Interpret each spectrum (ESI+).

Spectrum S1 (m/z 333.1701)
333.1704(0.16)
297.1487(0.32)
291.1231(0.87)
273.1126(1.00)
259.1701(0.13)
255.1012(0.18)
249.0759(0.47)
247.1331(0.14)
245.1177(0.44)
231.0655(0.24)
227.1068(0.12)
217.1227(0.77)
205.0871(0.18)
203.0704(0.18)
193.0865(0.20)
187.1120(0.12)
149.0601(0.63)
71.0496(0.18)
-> The ion is C19H25O5+. Confidence 1.00. RT = 4.7 min.
Peak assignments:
71.0496 C4H7O+
149.0601 C9H9O2+
187.1120 C13H15O+
193.0865 C11H13O3+
203.0704 C12H11O3+
205.0871 C12H13O3+
217.1227 C14H17O2+
227.1068 C15H15O2+
231.0655 C13H11O4+
245.1177 C15H17O3+ (loss of C4H8O2)
247.1331 C15H19O3+ (loss of C4H6O2)
249.0759 C13H13O5+ (loss of C6H12)
255.1012 C16H15O3+ (loss of C3H10O2)
259.1701 C17H23O2+ (loss of C2H2O3)
273.1126 C16H17O4+ (loss of C3H8O)
291.1231 C16H19O5+ (loss of C3H6)
297.1487 C19H21O3+ (loss of 2 H2O)
333.1704 C19H25O5+ precursor

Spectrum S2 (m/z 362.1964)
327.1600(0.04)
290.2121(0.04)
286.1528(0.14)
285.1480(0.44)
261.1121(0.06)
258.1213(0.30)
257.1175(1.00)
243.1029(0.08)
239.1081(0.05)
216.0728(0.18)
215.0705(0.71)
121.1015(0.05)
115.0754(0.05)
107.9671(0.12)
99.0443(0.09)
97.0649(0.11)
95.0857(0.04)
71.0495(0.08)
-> Likely formula C20H24O5 ([M+NH4]+, ion C20H28NO5+). Confidence 0.96. RT = 4.8 min.
Peak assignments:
71.0495 C4H7O+
95.0857 C7H11+
97.0649 C6H9O+
99.0443 C5H7O2+
115.0754 C6H11O2+
121.1015 C9H13+
215.0705 C13H11O3+
243.1029 C15H15O3+
257.1175 C16H17O3+
261.1121 C15H17O4+
285.1480 C18H21O3+ (loss of C2H7NO2)
290.2121 C18H28NO2+ (loss of C2O3)
327.1600 C20H23O4+ (loss of H2O + NH3)

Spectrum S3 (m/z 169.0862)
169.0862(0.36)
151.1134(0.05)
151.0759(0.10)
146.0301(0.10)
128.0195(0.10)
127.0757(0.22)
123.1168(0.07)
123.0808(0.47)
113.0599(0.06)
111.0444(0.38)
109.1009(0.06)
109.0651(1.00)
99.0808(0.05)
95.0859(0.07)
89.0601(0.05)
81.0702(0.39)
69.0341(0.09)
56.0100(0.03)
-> Likely formula C9H12O3 ([M+H]+, ion C9H13O3+). Confidence 0.81. RT = 4.8 min.
Peak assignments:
69.0341 C4H5O+
81.0702 C6H9+ (loss of C3H4O3)
89.0601 C4H9O2+ (loss of C5H4O)
95.0859 C7H11+ (loss of C2H2O3)
99.0808 C6H11O+ (loss of C3H2O2)
109.0651 C7H9O+ (loss of C2H4O2)
111.0444 C6H7O2+ (loss of C3H6O)
113.0599 C6H9O2+ (loss of C3H4O)
127.0757 C7H11O2+ (loss of C2H2O)
151.0759 C9H11O2+ (loss of H2O)
169.0862 C9H13O3+ precursor
Candidates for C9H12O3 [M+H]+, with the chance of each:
3,5-dimethyl-5-(2-oxopropyl)furan-2-one, CC(=O)CC1(C)C=C(C)C(=O)O1 (0.08)
3-methyl-2-(3-oxobutyl)-2H-furan-5-one, CC(=O)CCC1OC(=O)C=C1C (0.08)
CC(=O)CC1(C)OC(C)=CC1=O (in silico) (0.04)
not listed (0.80)

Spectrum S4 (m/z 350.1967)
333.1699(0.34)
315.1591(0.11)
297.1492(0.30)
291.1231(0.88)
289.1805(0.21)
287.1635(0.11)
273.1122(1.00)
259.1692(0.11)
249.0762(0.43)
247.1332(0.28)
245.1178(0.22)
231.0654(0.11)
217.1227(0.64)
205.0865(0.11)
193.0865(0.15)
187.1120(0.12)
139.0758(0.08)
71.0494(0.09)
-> Likely formula C19H24O5 ([M+NH4]+, ion C19H28NO5+). Confidence 0.98. RT = 4.8 min.
Peak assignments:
71.0494 C4H7O+
139.0758 C8H11O2+
187.1120 C13H15O+
193.0865 C11H13O3+
205.0865 C12H13O3+
217.1227 C14H17O2+
245.1178 C15H17O3+
247.1332 C15H19O3+
249.0762 C13H13O5+
259.1692 C17H23O2+ (loss of C2H5NO3)
273.1122 C16H17O4+ (loss of C3H11NO)
289.1805 C18H25O3+ (loss of CH3NO2)
291.1231 C16H19O5+ (loss of C3H9N)
297.1492 C19H21O3+ (loss of 2 H2O + NH3)
315.1591 C19H23O4+ (loss of H2O + NH3)
333.1699 C19H25O5+ (loss of NH3)

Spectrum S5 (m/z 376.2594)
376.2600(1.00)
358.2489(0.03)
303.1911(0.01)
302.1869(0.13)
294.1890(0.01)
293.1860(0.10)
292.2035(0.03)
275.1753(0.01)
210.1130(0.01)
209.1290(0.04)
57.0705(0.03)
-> The ion is C21H34N3O3+. Class: Benzene and substituted derivatives. Confidence 0.93. RT = 4.9 min.
Peak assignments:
57.0705 C4H9+
209.1290 C11H17N2O2+
210.1130 C11H16NO3+
275.1753 C16H23N2O2+
292.2035 C16H26N3O2+ (loss of C5H8O)
293.1860 C16H25N2O3+ (loss of C5H9N)
302.1869 C17H24N3O2+ (loss of C4H10O)
358.2489 C21H32N3O2+ (loss of H2O)
376.2600 C21H34N3O3+ precursor

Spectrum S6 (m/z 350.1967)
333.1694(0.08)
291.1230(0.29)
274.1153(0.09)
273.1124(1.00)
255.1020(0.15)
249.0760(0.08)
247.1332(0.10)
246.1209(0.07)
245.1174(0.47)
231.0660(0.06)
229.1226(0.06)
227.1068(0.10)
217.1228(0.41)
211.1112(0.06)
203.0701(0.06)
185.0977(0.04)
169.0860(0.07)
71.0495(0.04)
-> The ion is C19H28NO5+. Confidence 0.97. RT = 4.8 min.
Peak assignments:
71.0495 C4H7O+
169.0860 C9H13O3+
203.0701 C12H11O3+
217.1228 C14H17O2+
229.1226 C15H17O2+
245.1174 C15H17O3+
247.1332 C15H19O3+
249.0760 C13H13O5+
255.1020 C16H15O3+ (loss of C3H13NO2)
273.1124 C16H17O4+ (loss of C3H11NO)
291.1230 C16H19O5+ (loss of C3H9N)
333.1694 C19H25O5+ (loss of NH3)

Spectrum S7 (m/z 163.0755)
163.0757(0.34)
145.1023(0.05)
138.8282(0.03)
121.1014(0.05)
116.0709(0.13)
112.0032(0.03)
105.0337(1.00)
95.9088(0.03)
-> Likely formula C10H10O2 ([M+H]+, ion C10H11O2+). Confidence 0.96. RT = 4.8 min.
Peak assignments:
105.0337 C7H5O+ (loss of C3H6O)
163.0757 C10H11O2+ precursor
Candidates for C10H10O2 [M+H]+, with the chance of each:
Allyl benzoate, C=CCOC(=O)c1ccccc1 (0.27)
3-methyl-2,4-benzodioxepine, CC1OC=c2ccccc2=CO1 (0.13)
Benzoylacetone, CC(=O)CC(=O)c1ccccc1 (0.12)
not listed (0.48)

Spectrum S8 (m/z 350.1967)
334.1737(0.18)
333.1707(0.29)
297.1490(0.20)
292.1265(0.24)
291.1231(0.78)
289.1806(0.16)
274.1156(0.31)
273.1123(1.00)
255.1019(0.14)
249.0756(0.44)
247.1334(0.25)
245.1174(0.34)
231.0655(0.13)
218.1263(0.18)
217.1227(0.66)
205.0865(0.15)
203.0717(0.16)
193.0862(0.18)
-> Likely formula C19H24O5 ([M+NH4]+, ion C19H28NO5+). Confidence 0.99. RT = 4.8 min.
Peak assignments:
193.0862 C11H13O3+
203.0717 C12H11O3+
205.0865 C12H13O3+
217.1227 C14H17O2+
245.1174 C15H17O3+
247.1334 C15H19O3+
249.0756 C13H13O5+
255.1019 C16H15O3+ (loss of C3H13NO2)
273.1123 C16H17O4+ (loss of C3H11NO)
289.1806 C18H25O3+ (loss of CH3NO2)
291.1231 C16H19O5+ (loss of C3H9N)
297.1490 C19H21O3+ (loss of 2 H2O + NH3)
333.1707 C19H25O5+ (loss of NH3)

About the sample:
Organism: Homo sapiens
Instrument: Q Exactive
Run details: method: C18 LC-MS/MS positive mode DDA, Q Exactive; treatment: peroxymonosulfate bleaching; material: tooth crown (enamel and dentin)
Project: phase 3 300 human teeth samples
